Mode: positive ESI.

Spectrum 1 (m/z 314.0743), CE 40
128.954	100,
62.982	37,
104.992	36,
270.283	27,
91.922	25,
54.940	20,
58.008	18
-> Unassigned. Elutes at 747 s.

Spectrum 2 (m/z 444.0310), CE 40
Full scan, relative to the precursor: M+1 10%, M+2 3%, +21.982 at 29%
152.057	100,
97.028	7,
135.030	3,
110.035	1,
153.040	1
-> Neutral formula C10H15N5O11P2 ([M+H]+); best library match Guanosine diphosphate, SMILES [nH]1c(N)nc2c(ncn2C2OC(COP(=O)(O)OP(=O)(O)O)C(O)C2O)c1=O. Elutes at 799 s.
Assigned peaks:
- 153.040 = C5H5N4O2+
- 152.057 = C5H6N5O+ protonated guanine
- 135.030 = C5H3N4O+
- 110.035 = C4H4N3O+
- 97.028 = C5H5O2+

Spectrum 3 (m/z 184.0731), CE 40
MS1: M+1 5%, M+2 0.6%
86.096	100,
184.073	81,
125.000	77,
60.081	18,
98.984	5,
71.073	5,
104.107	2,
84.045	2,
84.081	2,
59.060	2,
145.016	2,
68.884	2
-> Ion formula C5H15NO4P+; adduct and structure open. Estimated probability 1.00. Elutes at 1104 s.
Assigned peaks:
- 184.073 = C5H15NO4P+ precursor
- 125.000 = C2H6O4P+ (C3H9N lost)
- 98.984 = H4O4P+ (C5H11N lost)
- 86.096 = C5H12N+ (H3PO4 lost)
- 60.081 = C3H10N+

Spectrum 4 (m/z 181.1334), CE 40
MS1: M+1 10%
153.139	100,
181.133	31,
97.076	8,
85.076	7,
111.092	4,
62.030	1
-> Ion formula C10H17N2O+; adduct and structure open. Estimated probability 0.99. Elutes at 1503 s.
Assigned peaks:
- 181.133 = C10H17N2O+ precursor
- 153.139 = C9H17N2+ (CO lost)
- 111.092 = C6H11N2+ (C4H6O lost)
- 97.076 = C5H9N2+ (C5H8O lost)
- 85.076 = C4H9N2+ (C6H8O lost)

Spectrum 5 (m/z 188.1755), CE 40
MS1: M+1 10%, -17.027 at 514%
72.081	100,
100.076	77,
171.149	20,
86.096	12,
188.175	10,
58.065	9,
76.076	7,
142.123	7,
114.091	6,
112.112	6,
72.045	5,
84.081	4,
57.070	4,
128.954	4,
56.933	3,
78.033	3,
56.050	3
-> Level 2: N1-Acetylspermidine | C9H21N3O | [M+H]+ | CC(=O)NCCCNCCCCN. Elutes at 867 s.
Assigned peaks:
- 188.175 = C9H22N3O+ precursor
- 171.149 = C9H19N2O+ (NH3 lost)
- 114.091 = C6H12NO+ (C3H10N2 lost)
- 112.112 = C7H14N+ (C2H8N2O lost)
- 100.076 = C5H10NO+ (*CCCNC(C)=O)
- 86.096 = C5H12N+
- 84.081 = C5H10N+
- 72.081 = C4H10N+ (*CCCCN)
- 72.045 = C3H6NO+
- 58.065 = C3H8N+

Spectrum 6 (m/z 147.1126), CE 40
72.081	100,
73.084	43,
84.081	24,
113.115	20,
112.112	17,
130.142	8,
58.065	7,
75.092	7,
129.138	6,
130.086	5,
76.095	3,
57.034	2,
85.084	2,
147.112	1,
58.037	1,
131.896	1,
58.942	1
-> Ion formula C6H15N2O2+; adduct and structure open. Estimated probability 1.00. Elutes at 1267 s.
Assigned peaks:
- 147.112 = C6H15N2O2+ precursor
- 130.086 = C6H12NO2+ (NH3 lost)
- 84.081 = C5H10N+ (CH5NO2 lost)
- 75.092 = C3H11N2+ (C3H4O2 lost)
- 72.081 = C4H10N+ (C2H5NO2 lost)
- 58.065 = C3H8N+ (C3H7NO2 lost)

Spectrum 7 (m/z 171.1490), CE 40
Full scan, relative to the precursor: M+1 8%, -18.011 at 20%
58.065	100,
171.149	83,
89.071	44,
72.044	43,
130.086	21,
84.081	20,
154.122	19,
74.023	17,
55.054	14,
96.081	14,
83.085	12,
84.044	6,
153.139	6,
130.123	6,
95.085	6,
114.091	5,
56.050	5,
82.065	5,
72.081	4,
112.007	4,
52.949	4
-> C9H19N2O+; most likely C9H18N2O as [M+H]+. No structure assigned. Estimated probability 0.82. Elutes at 1506 s.
Structure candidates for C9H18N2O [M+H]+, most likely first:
- 0.10 CC1(C)CC(=NO)CC(C)(C)N1
- 0.90 none of these
Assigned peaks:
- 171.149 = C9H19N2O+ precursor
- 154.122 = C9H16NO+ (NH3 lost)
- 153.139 = C9H17N2+ (H2O lost)
- 130.123 = C7H16NO+ (C2H3N lost)
- 114.091 = C6H12NO+ (C3H7N lost)
- 96.081 = C6H10N+ (C3H9NO lost)
- 95.085 = C7H11+ (C2H8N2O lost)
- 89.071 = C3H9N2O+ (C6H10 lost)
- 84.081 = C5H10N+ (C4H9NO lost)
- 84.044 = C4H6NO+ (C5H13N lost)
- 83.085 = C6H11+ (C3H8N2O lost)
- 82.065 = C5H8N+ (C4H11NO lost)
- 72.081 = C4H10N+ (C5H9NO lost)
- 72.044 = C3H6NO+ (C6H13N lost)
- 58.065 = C3H8N+
- 56.050 = C3H6N+
- 55.054 = C4H7+

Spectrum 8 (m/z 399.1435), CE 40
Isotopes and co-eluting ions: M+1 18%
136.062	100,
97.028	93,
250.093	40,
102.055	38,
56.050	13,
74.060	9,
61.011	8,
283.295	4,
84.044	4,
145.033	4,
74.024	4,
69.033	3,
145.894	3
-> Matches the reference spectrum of S-adenosyl-L-methionine. Formula C15H22N6O5S, ion [M+H]+, structure C[S+](CCC(N)C(=O)[O-])CC1OC(n2cnc3c(N)ncnc32)C(O)C1O. Elutes at 924 s.
Assigned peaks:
- 250.093 = C10H12N5O3+ (*CC1OC(n2cnc3c(N)ncnc32)C(O)C1O)
- 136.062 = C5H6N5+ protonated adenine
- 102.055 = C4H8NO2+
- 97.028 = C5H5O2+
- 74.060 = C3H8NO+
- 61.011 = C2H5S+
- 56.050 = C3H6N+

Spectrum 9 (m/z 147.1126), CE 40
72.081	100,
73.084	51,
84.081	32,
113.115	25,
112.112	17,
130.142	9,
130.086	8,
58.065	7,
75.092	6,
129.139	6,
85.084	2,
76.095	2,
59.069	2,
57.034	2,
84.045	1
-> Ion formula C6H15N2O2+; adduct and structure open. Estimated probability 1.00. Elutes at 1218 s.
Assigned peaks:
- 130.086 = C6H12NO2+ (NH3 lost)
- 84.081 = C5H10N+ (CH5NO2 lost)
- 75.092 = C3H11N2+ (C3H4O2 lost)
- 72.081 = C4H10N+ (C2H5NO2 lost)
- 58.065 = C3H8N+ (C3H7NO2 lost)

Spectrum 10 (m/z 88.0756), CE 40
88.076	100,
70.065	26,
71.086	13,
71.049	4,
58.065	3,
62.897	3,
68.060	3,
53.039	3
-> C4H10NO+; most likely C4H9NO as [M+H]+. No structure assigned. Estimated probability 0.97. Elutes at 1505 s.
Assigned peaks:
- 88.076 = C4H10NO+ precursor
- 71.049 = C4H7O+ (NH3 lost)
- 70.065 = C4H8N+ (H2O lost)
- 58.065 = C3H8N+ (CH2O lost)
- 53.039 = C4H5+ (H2O + NH3 lost)

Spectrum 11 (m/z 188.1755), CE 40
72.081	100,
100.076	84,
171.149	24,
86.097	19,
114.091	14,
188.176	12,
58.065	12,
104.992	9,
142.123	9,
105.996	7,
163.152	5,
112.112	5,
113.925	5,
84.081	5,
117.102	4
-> Level 2: N1-Acetylspermidine | C9H21N3O | [M+H]+ | CC(=O)NCCCNCCCCN. Elutes at 796 s.
Assigned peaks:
- 188.176 = C9H22N3O+ precursor
- 171.149 = C9H19N2O+ (NH3 lost)
- 117.102 = C5H13N2O+ (*NCCCNC(C)=O)
- 114.091 = C6H12NO+ (C3H10N2 lost)
- 112.112 = C7H14N+ (C2H8N2O lost)
- 100.076 = C5H10NO+ (*CCCNC(C)=O)
- 86.097 = C5H12N+
- 84.081 = C5H10N+
- 72.081 = C4H10N+ (*CCCCN)
- 58.065 = C3H8N+

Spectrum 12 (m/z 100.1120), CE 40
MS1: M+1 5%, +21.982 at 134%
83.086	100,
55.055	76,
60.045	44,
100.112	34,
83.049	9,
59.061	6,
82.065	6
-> Ion formula C6H14N+; adduct and structure open. Estimated probability 1.00. Elutes at 1507 s.
Assigned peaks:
- 100.112 = C6H14N+ precursor
- 83.086 = C6H11+ (NH3 lost)
- 55.055 = C4H7+ (C2H7N lost)

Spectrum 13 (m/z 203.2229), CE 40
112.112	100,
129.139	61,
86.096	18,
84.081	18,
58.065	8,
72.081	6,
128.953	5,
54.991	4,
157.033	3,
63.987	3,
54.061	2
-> Level 2: Spermine | C10H26N4 | [M+H]+ | NCCCNCCCCNCCCN Stereochemistry is not determined. Elutes at 835 s.
Assigned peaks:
- 129.139 = C7H17N2+ (*CCCCNCCCN)
- 84.081 = C5H10N+
- 72.081 = C4H10N+
- 58.065 = C3H8N+

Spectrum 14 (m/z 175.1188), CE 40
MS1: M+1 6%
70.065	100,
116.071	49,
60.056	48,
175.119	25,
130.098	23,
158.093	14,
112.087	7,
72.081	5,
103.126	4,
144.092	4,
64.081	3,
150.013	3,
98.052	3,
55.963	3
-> C6H14N4O2, seen as [M+H]+. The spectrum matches Arginine, N=C(N)NCCCC(N)C(=O)O (MSI level 2). Regioisomers cannot be ruled out by MS2. Elutes at 1023 s.
Assigned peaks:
- 175.119 = C6H15N4O2+ precursor
- 158.093 = C6H12N3O2+ (NH3 lost)
- 130.098 = C5H12N3O+ (CH3NO lost)
- 116.071 = C5H10NO2+ (*CCCC(N)C(=O)O)
- 112.087 = C5H10N3+ (CH5NO2 lost)
- 72.081 = C4H10N+
- 70.065 = C4H8N+

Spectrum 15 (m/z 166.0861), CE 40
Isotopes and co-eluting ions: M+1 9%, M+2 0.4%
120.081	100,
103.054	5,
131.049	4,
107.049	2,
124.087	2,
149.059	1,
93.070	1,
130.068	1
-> Ion formula C9H12NO2+; adduct and structure open. Estimated probability 1.00. Elutes at 1095 s.
Assigned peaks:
- 131.049 = C9H7O+ (H2O + NH3 lost)
- 120.081 = C8H10N+ (CH2O2 lost)
- 103.054 = C8H7+ (CH5NO2 lost)

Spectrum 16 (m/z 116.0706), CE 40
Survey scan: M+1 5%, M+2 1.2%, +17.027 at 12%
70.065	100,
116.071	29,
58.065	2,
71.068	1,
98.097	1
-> Proline, O=C(O)C1CCCN1; C5H9NO2, [M+H]+. No standard was run. Estimated probability 0.92. Elutes at 1190 s.
Structure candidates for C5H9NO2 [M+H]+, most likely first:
- 0.92 Proline, O=C(O)C1CCCN1
- 0.08 none of these
Assigned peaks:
- 116.071 = C5H10NO2+ precursor
- 70.065 = C4H8N+ pyrrolinium (proline/pyrrolidine immonium)

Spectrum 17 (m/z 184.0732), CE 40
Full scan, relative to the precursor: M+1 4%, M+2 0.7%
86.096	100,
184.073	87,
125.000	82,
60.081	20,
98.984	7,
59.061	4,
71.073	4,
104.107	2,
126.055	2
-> Ion formula C5H15NO4P+; adduct and structure open. Estimated probability 1.00. Elutes at 1080 s.
Assigned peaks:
- 184.073 = C5H15NO4P+ precursor
- 125.000 = C2H6O4P+ (C3H9N lost)
- 98.984 = H4O4P+ (C5H11N lost)
- 86.096 = C5H12N+ (H3PO4 lost)
- 60.081 = C3H10N+

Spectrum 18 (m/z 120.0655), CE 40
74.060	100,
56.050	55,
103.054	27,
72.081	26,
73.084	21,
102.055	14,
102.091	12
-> [M+H]+ of C4H9NO3. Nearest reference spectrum threonine, CC(O)C(N)C(=O)O; the fit is partial, so an isomer is as likely. Alternative with the same formula: Homoserine (NC(CCO)C(=O)O). Elutes at 1306 s.
Assigned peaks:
- 102.055 = C4H8NO2+ (H2O lost)
- 74.060 = C3H8NO+ (CH2O2 lost)
- 56.050 = C3H6N+ (CH2O2 + H2O lost)

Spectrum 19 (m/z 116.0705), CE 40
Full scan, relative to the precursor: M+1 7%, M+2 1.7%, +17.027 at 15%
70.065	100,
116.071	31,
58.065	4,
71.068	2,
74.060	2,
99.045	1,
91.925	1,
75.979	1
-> Proline, O=C(O)C1CCCN1; C5H9NO2, [M+H]+. No standard was run. Estimated probability 0.91. Elutes at 1325 s.
Structure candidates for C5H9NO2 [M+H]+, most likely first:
- 0.91 Proline, O=C(O)C1CCCN1
- 0.09 none of these
Assigned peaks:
- 116.071 = C5H10NO2+ precursor
- 70.065 = C4H8N+ pyrrolinium (proline/pyrrolidine immonium)

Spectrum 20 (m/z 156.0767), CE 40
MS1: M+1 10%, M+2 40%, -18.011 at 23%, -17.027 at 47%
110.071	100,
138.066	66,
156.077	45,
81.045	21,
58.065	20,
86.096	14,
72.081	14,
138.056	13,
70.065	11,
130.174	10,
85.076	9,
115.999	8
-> C6H10N3O2+; most likely C6H9N3O2 as [M+H]+. No structure assigned. Estimated probability 0.88. Elutes at 879 s.
Assigned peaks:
- 156.077 = C6H10N3O2+ precursor
- 138.066 = C6H8N3O+ (H2O lost)
- 110.071 = C5H8N3+ (CH2O2 lost)
- 85.076 = C4H9N2+ (C2HNO2 lost)
- 81.045 = C4H5N2+ (C2H5NO2 lost)
- 72.081 = C4H10N+ (C2N2O2 lost)
- 70.065 = C4H8N+ (C2H2N2O2 lost)
- 58.065 = C3H8N+ (C3H2N2O2 lost)

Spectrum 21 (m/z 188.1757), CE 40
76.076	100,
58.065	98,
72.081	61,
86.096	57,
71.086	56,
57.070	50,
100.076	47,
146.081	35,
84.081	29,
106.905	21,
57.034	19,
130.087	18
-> Ion formula C9H22N3O+; adduct and structure open. Estimated probability 1.00. Elutes at 1502 s.
Assigned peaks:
- 100.076 = C5H10NO+ (C4H12N2 lost)
- 86.096 = C5H12N+
- 84.081 = C5H10N+
- 76.076 = C3H10NO+
- 72.081 = C4H10N+
- 71.086 = C5H11+
- 58.065 = C3H8N+
- 57.070 = C4H9+
- 57.034 = C3H5O+

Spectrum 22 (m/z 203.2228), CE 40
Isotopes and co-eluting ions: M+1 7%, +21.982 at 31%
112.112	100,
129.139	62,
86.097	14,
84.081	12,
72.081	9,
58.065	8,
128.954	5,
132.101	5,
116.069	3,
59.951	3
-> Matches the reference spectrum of Spermine. Formula C10H26N4, ion [M+H]+, structure NCCCNCCCCNCCCN. Elutes at 895 s.
Assigned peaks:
- 129.139 = C7H17N2+ (*CCCCNCCCN)
- 84.081 = C5H10N+
- 72.081 = C4H10N+
- 58.065 = C3H8N+

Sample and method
Organism: Mus musculus
Instrument: Thermo Q Exactive Orbitrap
Preparation in this study: T cells washed with saline, extracted in 80% methanol with three freeze-thaw cycles, overnight at -20 C; supernatant analysed by HILIC (XBridge Amide) LC-MS/MS on Q Exactive Orbitrap, polarity switching.
Sample metadata: material: T cells; extract: 80% methanol; chromatography: HILIC; XBridge Amide (100 x 4.6mm,3.5um)
